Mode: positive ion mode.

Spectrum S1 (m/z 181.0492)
strong (>30%): 77.039 [C6H5+ loss of C3H4O4]
medium (5-30%): 51.026 53.042 79.056 89.039 [C7H5+ loss of C2H4O4] 107.045 135.043 [C8H7O2+ loss of CH2O2] 135.089 163.046
weak (<5%): 50.018 63.026 80.044 92.059 135.094
Result: C9H9O4+; most likely C9H8O4 as [M+H]+. No structure assigned. Observed at 384 s.

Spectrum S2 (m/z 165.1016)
strong (>30%): 121.076 [C7H9N2+ loss of C2H4O] 122.083 [C7H10N2+•] 135.091 [C8H11N2+ loss of CH2O] 136.100 [C8H12N2+•] 147.090
medium (5-30%): 80.051 [C5H6N+ loss of C4H7NO] 94.066 [C6H8N+ loss of C3H5NO] 107.063 108.070 131.065 132.068 [C8H8N2+•] 133.077 [C8H9N2+ loss of CH4O] 137.107 [C8H13N2+ loss of CO] 165.103 [C9H13N2O+ (precursor)]
Result: C9H13N2O+; most likely C9H12N2O as [M+H]+. No structure assigned. Observed at 385 s.

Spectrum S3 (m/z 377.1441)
strong (>30%): 172.086 [C10H10N3+] 243.087 377.145 [C17H21N4O6+ (precursor)]
medium (5-30%): 170.076 198.066 [C11H8N3O+ loss of C6H13NO5] 200.082 [C11H10N3O+ loss of C6H11NO5] 359.136 [C17H19N4O5+ loss of H2O]
weak (<5%): 69.034 [C4H5O+] 86.097 145.073 217.103 227.130 341.128 343.122
Result: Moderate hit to Riboflavin, OC(CO)C(O)C(O)Cn1c2nc(=O)[nH]c(=O)c-2nc2cc(C)c(C)cc21; C17H20N4O6 as [M+H]+. The formula is firmer than the structure. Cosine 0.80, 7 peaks. Observed at 387 s.

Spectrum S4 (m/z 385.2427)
strong (>30%): 70.067 183.149 [C10H19N2O+]
medium (5-30%): 86.096 [C5H12N+] 152.071 [C8H10NO2+] 158.101 171.115 185.166 [C10H21N2O+] 201.130 211.144 [C11H19N2O2+ loss of C7H14N2O3] 218.083 223.967 276.029 310.213 [C16H28N3O3+ loss of C2H5NO2] 339.134
Result: C18H33N4O5+; most likely C18H32N4O5 as [M+H]+. No structure assigned. Observed at 389 s.
Chance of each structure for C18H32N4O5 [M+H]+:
  CC(C)CC(NC(=O)C1CCCN1C(=O)OC(C)(C)C)C(=O)NCC(N)=O 0.07
  CC(C)CC(NC(=O)C1CCCN1)C(=O)NC(C(=O)NCC(=O)O)C(C)C (in silico) 0.05
  CCC(C)C(NC(=O)C1CCCN1)C(=O)NC(C(=O)NCC(=O)O)C(C)C (in silico) 0.03
  none of these 0.85

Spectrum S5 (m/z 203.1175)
strong (>30%): 128.061 129.070 [C10H9+ loss of C2H6N2O] 143.072 [C10H9N+•] 156.081 [C11H10N+ loss of CH5NO]
medium (5-30%): 127.056 130.065 131.074 132.084 144.078 154.064 [C11H8N+ loss of CH7NO] 155.077 158.094 174.092 [C11H12NO+ loss of CH3N] 186.088
Result: C12H15N2O+; most likely C12H14N2O as [M+H]+. No structure assigned. Observed at 395 s.
Chance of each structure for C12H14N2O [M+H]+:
  2,3,4,9-tetrahydro-1H-pyrido[3,4-b]indol-1-ylmethanol, OCC1NCCc2c1[nH]c1ccccc21 0.11
  none of these 0.89

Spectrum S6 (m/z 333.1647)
strong (>30%): 86.097 [C5H12N+] 158.118 [C8H16NO2+ loss of C6H9NO5]
medium (5-30%): 69.071 [C5H9+] 84.047 130.048 148.062 [C5H10NO4+ loss of C9H15NO3] 186.116 220.125 333.168 [C14H25N2O7+ (precursor)]
weak (<5%): 102.054 160.080 187.142 259.151 315.200
Result: C14H25N2O7+; most likely C14H24N2O7 as [M+H]+. No structure assigned. Class: Polypeptides. Observed at 395 s.
Chance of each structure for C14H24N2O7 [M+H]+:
  CCC(C)C(NC(=O)C(C)O)C(=O)NC(CCC(=O)O)C(=O)O (in silico) 0.20
  none of these 0.80

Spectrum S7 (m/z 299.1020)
strong (>30%): 70.068 116.070 130.064 [C9H8N+ loss of C7H7NO4] 132.044 [C8H6NO+ loss of C8H9NO3] 158.062 185.069 [C8H11NO4+•] 253.098 [C15H13N2O2+ loss of CH2O2] 299.105 [C16H15N2O4+ (precursor)]
medium (5-30%): 154.050 [C7H8NO3+ loss of C9H7NO] 160.076 [C10H10NO+ loss of C6H5NO3] 175.084 181.093 225.106 231.076 [C12H11N2O3+ loss of C4H4O]
Result: The ion is C16H15N2O4+. Observed at 399 s.

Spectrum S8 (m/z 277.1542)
strong (>30%): 91.056 107.050 [C7H7O+ loss of C8H14N2O2] 136.076 [C8H10NO+ loss of C7H11NO2]
medium (5-30%): 77.040 86.097 [C5H12N+ loss of C10H9NO3] 114.091 [C6H12NO+ loss of C9H9NO2] 119.049 [C8H7O+ loss of C7H14N2O2] 121.065 [C8H9O+ loss of C7H12N2O2] 148.075 [C9H10NO+ loss of C6H11NO2] 171.113 [C8H15N2O2+ loss of C7H6O] 204.138 [C13H18NO+ loss of C2H3NO2] 232.131 249.156 277.152 [C15H21N2O3+ (precursor)]
Result: Cyclo(Tyr-Leu), C15H20N2O3, [M+H]+, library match (level 2). SMILES CC(C)CC1NC(=O)C(Cc2ccc(O)cc2)NC1=O Stereochemistry is not determined. Observed at 403 s.

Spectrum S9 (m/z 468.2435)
strong (>30%): 244.128 [C10H18N3O4+]
medium (5-30%): 70.067 130.051 [C5H8NO3+] 147.075 169.077 [C11H9N2+] 227.102 [C10H15N2O4+]
weak (<5%): 84.046 129.068 170.074 199.103
Result: The ion is C21H34N5O7+. Class: Polypeptides. Observed at 406 s.

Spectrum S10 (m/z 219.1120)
strong (>30%): 103.055 [C8H7+ loss of C4H8N2O2] 120.081 [C8H10N+ loss of C4H5NO2]
medium (5-30%): 77.041 85.041 91.055 [C7H7+ loss of C5H8N2O2] 113.035 [C4H5N2O2+ loss of C8H10] 118.066 [C8H8N+ loss of C4H7NO2] 128.060 146.096 [C10H12N+ loss of C2H3NO2] 219.113 [C12H15N2O2+ (precursor)]
weak (<5%): 93.070 [C7H9+ loss of C5H6N2O2] 129.071 174.091 [C11H12NO+ loss of CH3NO] 191.117 [C11H15N2O+ loss of CO]
Result: C12H15N2O2+; most likely C12H14N2O2 as [M+H]+. No structure assigned. Observed at 406 s.
Chance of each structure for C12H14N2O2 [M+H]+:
  Cyclo(L-Phe-Ala), CC1NC(=O)C(Cc2ccccc2)NC1=O 0.35
  none of these 0.65

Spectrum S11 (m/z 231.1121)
strong (>30%): 130.066 [C9H8N+ indolylmethyl (quinolinium)] 143.073 [C10H9N+•] 156.081 [C11H10N+ loss of C2H5NO2] 158.096 [C11H12N+ loss of C2H3NO2] 167.073 [C12H9N+•] 168.081 [C12H10N+ loss of CH5NO2]
medium (5-30%): 115.055 [C9H7+ loss of C4H8N2O2] 117.059 128.052 142.065 [C10H8N+ loss of C3H7NO2] 144.081 [C10H10N+ loss of C3H5NO2] 146.061 [C9H8NO+ loss of C4H7NO] 154.065 [C11H8N+ loss of C2H7NO2] 157.088 [C11H11N+•]
Result: [M+H]+, C13H14N2O2, c12ccccc1c1c([nH]2)C(C)NC(C(=O)O)C1, Tetrahydroharman-3-carboxylic acid [level 2] No standard was run, so an isomer is possible. Observed at 408 s.

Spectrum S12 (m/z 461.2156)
strong (>30%): 158.095 [C11H12N+] 214.085 231.112 [C13H15N2O2+]
medium (5-30%): 143.073 [C10H9N+•] 146.062 154.063 168.082 [C12H10N+] 169.079 188.068 [C9H8N4O+•]
weak (<5%): 130.067 177.053 215.082 243.111 401.148 [C24H21N2O4+ loss of C2H8N2]
Result: The ion is C26H29N4O4+. Observed at 408 s.

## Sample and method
Source given for the study: vinegar
Mass spectrometer: Agilent 5977B,  TripleTOF5600
Material: commercial vinegar
Data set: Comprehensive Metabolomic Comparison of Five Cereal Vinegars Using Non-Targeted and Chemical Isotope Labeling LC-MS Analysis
